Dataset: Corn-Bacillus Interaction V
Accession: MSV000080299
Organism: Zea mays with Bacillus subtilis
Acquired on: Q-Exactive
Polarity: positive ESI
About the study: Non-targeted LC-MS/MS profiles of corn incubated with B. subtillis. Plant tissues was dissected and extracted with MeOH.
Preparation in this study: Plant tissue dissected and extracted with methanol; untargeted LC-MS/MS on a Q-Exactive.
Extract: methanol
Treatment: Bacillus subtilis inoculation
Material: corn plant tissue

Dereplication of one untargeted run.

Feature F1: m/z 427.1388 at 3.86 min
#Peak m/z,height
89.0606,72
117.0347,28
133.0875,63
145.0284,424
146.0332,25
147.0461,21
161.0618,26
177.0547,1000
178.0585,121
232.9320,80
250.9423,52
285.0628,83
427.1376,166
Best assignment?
Ion formula C23H23O8+; adduct and structure open. This ion alone may not settle the call. Confidence 0.97.

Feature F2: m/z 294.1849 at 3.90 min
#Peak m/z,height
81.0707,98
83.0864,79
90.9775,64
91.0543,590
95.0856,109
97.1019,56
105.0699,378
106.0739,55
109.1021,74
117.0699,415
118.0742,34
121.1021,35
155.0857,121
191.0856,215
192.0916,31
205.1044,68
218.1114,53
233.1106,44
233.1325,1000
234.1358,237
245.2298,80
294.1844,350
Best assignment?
Ion formula C20H24NO+; adduct and structure open. Likely class: Dibenzocycloheptenes. Confidence 1.00.

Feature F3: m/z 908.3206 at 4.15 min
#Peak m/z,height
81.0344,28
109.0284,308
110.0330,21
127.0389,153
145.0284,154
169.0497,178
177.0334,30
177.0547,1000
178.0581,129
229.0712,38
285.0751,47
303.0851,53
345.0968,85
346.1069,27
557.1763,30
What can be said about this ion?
C42H54NO21+; most likely C42H50O21 as [M+NH4]+. No structure assigned. Likely class: Carboxylic acids and derivatives. Confidence 0.91.

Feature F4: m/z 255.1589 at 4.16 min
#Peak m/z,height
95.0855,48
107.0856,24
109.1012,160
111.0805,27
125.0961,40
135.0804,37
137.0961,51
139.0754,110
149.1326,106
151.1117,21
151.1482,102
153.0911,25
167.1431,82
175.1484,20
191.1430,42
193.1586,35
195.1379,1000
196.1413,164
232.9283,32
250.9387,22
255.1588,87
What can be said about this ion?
C14H23O4+; most likely C14H22O4 as [M+H]+. No structure assigned. Confidence 0.90.

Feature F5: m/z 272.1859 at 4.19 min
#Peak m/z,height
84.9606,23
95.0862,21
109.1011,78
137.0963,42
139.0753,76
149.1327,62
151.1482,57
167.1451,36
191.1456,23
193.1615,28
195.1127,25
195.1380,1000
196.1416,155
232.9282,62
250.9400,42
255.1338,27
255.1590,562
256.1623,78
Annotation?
C14H26NO4+; most likely C14H22O4 as [M+NH4]+. No structure assigned. Confidence 0.99.
Chance of each structure for C14H22O4 [M+NH4]+: CCC1(C(C)C)OC(=O)C(=C(C)OC(C)=O)C1C, p=17%; CC(C)(C)CC(C)(C)C1=CC(=O)OC1CC(=O)O, p=6%; CCC1(CC)OC(=O)C(=C(C)OC(C)=O)C1(C)C, p=5%; none of these, p=72%

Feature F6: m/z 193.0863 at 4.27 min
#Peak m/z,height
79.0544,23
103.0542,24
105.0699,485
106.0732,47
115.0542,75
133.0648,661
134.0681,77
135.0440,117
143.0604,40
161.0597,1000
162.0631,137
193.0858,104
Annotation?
Assigned ions: 161.0597 C10H9O2+, 133.0648 C9H9O+, 105.0699 C8H9+. Putatively Sinapyl alcohol (C11H14O4, [M+H-H2O]+): COc1cc(C=CCO)cc(OC)c1O

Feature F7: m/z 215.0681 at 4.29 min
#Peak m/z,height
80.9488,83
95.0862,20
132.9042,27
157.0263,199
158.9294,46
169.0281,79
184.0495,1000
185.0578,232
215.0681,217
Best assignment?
Ion formula C11H12NaO3+; adduct and structure open. This ion alone may not settle the call. Confidence 0.98.

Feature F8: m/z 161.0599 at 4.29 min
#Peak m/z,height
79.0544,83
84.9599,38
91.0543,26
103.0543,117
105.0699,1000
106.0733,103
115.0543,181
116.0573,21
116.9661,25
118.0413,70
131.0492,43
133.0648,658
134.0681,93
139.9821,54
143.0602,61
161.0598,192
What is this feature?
Ion formula C10H9O2+; adduct and structure open. May be an in-source fragment. Confidence 1.00.

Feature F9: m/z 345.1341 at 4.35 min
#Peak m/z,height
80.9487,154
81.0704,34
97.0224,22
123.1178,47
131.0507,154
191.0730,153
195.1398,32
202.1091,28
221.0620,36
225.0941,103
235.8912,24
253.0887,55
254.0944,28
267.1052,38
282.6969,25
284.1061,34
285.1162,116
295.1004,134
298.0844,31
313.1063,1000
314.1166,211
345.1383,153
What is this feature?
No annotation.

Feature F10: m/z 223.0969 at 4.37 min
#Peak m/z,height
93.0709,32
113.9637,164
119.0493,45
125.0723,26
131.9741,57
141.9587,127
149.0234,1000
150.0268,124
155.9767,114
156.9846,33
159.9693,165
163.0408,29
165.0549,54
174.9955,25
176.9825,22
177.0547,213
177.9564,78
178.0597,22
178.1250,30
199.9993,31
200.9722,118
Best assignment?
Best structure, with high confidence: Diethyl phthalate, CCOC(=O)c1ccccc1C(=O)OCC (C12H14O4, [M+H]+). Confidence 0.95.
Chance of each structure for C12H14O4 [M+H]+: Diethyl phthalate, CCOC(=O)c1ccccc1C(=O)OCC, p=95%; none of these, p=5%

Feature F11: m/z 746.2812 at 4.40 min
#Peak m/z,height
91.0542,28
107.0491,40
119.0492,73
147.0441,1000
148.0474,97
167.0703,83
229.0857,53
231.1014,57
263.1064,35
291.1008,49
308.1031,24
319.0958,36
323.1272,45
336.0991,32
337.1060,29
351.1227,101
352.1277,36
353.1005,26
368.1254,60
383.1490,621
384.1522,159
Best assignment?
C40H44NO13+; most likely C40H40O13 as [M+NH4]+. No structure assigned. Confidence 0.99.
Chance of each structure for C40H40O13 [M+NH4]+: COc1cc(C2OC(c3cc(OC)c(O)c(OC)c3)C(COC(=O)C=Cc3ccc(O)cc3)C2COC(=O)C=Cc2ccc(O)cc2)cc(OC)c1O, p=30%; COc1cc(C2OC(c3cc(OC)c(O)c(OC)c3)C(COC(=O)C=Cc3ccc(O)cc3)C2COC(=O)C=Cc2ccc(O)cc2)cc(CO)c1O, p=7%; none of these, p=63%

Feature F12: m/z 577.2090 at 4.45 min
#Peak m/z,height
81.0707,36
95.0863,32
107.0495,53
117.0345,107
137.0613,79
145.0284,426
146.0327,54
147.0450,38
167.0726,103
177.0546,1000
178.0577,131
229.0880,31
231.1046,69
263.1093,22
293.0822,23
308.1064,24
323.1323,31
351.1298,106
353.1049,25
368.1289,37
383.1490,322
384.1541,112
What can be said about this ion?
Ion formula C32H33O10+; adduct and structure open. Confidence 0.90.

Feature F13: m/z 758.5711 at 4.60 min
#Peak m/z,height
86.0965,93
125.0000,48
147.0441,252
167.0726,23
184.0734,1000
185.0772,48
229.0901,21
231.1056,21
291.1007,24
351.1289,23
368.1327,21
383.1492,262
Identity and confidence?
Assigned ions: 184.0734 C5H15NO4P+, 147.0441 C9H7O2+, 125.0000 C2H6O4P+, 86.0965 C5H12N+. [M+H]+ of PC 34:2, C42H80NO8P (rule-based lipid annotation).

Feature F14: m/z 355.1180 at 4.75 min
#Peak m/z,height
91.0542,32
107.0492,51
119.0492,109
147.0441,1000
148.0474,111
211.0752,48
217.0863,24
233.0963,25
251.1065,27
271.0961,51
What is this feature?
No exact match. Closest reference: Bisdemethoxycurcumin, O=C(C=Cc1ccc(O)cc1)CC(=O)C=Cc1ccc(O)cc1 ([M+H]+ 309.1121), shifted by +46.0055 (+CH2O2). Ion C20H19O6+, neutral C20H18O6. The scaffold is a hypothesis.

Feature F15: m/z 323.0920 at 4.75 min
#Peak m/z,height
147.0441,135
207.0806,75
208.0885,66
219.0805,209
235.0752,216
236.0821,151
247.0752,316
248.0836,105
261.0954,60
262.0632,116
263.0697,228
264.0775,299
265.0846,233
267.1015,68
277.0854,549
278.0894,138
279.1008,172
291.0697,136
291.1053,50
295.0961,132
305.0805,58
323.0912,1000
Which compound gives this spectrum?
C19H15O5+; most likely C19H14O5 as [M+H]+. No structure assigned. Confidence 0.76.

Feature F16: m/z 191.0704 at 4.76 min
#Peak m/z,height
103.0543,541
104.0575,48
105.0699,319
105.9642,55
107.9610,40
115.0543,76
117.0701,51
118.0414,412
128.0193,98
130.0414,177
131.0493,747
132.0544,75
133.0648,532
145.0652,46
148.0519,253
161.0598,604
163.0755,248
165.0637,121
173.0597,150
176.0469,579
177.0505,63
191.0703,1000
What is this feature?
Fragment formulas: 161.0598 C10H9O2+, 133.0648 C9H9O+, 131.0493 C9H7O+, 103.0543 C8H7+. Ion formula C11H11O3+; adduct and structure open. Confidence 0.99.

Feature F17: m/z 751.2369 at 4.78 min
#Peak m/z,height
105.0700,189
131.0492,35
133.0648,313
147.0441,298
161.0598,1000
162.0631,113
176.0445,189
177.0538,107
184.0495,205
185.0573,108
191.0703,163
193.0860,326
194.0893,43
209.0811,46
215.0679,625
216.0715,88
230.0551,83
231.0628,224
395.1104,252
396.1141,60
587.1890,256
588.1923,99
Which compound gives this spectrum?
Peaks explained: 215.0679 C11H12NaO3+, 161.0598 C10H9O2+. C40H40NaO13+; most likely C40H40O13 as [M+Na]+. No structure assigned. Confidence 0.94.

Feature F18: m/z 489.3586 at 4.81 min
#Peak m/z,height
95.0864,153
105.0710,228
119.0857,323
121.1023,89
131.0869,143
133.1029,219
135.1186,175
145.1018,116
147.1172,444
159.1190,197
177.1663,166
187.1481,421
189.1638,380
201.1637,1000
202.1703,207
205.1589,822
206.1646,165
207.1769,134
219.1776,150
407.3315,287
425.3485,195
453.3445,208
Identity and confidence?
[M+H]+ of C30H48O5: euscaphic acid, CC1CCC2(C(=O)O)CCC3(C)C(=CCC4C5(C)CC(O)C(O)C(C)(C)C5CCC43C)C2C1(C)O, or an isomer much like it. Confidence 0.92.
Chance of each structure for C30H48O5 [M+H]+: euscaphic acid, CC1CCC2(C(=O)O)CCC3(C)C(=CCC4C5(C)CC(O)C(O)C(C)(C)C5CCC43C)C2C1(C)O, p=49%; arjunic acid, CC1(C)CCC2(C(=O)O)CCC3(C)C(=CCC4C5(C)CC(O)C(O)C(C)(C)C5CCC43C)C2C1O, p=7%; CC(C(=O)O)C1(O)CCC2C3=CCC4C5(C)CC(O)C(O)C(C)(C)C5CCC4(C)C3(C)CCC21C, p=4%; CC1(C)CCC2(C(=O)O)CCC3(C)C(=CCC4C5(C)CC(O)C(O)C(C)(C)C5CCC43C)C2(O)C1, p=4%; none of these, p=36%

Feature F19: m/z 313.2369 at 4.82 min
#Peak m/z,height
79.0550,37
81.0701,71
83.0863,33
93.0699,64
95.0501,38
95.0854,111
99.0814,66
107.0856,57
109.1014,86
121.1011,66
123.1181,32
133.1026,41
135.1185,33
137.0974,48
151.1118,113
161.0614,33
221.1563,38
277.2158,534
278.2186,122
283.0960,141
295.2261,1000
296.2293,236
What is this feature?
C18H33O4+; most likely C18H32O4 as [M+H]+. No structure assigned. Confidence 0.82.

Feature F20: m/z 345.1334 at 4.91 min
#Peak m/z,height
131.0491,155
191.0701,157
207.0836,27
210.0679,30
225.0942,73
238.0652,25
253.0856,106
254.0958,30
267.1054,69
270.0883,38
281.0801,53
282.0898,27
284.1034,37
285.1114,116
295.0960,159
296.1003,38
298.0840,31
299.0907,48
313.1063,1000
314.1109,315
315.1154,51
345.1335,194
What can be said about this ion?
Ion formula C19H21O6+; adduct and structure open. Confidence 0.99.

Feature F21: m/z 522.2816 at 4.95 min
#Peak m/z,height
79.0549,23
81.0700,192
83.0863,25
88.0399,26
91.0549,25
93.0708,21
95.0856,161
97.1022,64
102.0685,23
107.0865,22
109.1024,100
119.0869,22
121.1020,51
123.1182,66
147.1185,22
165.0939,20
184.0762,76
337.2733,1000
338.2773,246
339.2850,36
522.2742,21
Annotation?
Ion formula C24H45NO9P+; adduct and structure open. Confidence 0.99.

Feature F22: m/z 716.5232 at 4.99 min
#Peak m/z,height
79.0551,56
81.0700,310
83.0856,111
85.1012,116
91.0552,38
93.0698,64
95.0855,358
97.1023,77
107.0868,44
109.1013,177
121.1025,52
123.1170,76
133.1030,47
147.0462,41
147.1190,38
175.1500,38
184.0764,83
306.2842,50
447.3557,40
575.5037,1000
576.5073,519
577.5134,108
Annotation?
Ion formula C39H75NO8P+; adduct and structure open. Confidence 1.00.

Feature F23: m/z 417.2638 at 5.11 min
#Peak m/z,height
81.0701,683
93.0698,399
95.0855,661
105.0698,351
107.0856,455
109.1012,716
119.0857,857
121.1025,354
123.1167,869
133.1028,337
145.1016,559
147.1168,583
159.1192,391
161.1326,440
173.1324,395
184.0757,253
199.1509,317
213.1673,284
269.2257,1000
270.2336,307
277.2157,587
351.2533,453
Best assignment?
Main product ions: 269.2257 C20H29+, 123.1167 C9H15+. Ion formula C25H37O5+; adduct and structure open. Confidence 1.00.
Chance of each structure for C25H36O5 [M+H]+: Pregnenolone succinate, CC(=O)C1CCC2C3CC=C4CC(OC(=O)CCC(=O)O)CCC4(C)C3CCC12C, p=14%; none of these, p=86%

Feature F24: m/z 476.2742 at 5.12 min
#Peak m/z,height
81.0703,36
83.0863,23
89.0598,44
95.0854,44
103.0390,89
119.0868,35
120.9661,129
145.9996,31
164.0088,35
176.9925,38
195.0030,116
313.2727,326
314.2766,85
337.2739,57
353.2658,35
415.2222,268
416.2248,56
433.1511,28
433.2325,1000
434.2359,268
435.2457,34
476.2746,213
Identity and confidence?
Level 3: C21H44NO7P | [M+Na]+ | LPE 16:0 or isomer.

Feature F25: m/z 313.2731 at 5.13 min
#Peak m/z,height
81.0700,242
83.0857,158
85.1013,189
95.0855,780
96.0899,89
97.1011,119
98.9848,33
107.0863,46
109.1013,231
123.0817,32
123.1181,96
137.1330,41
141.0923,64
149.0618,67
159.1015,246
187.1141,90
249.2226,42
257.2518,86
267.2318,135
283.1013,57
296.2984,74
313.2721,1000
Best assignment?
Ion formula C19H37O3+; adduct and structure open. May be an in-source fragment. Confidence 1.00.
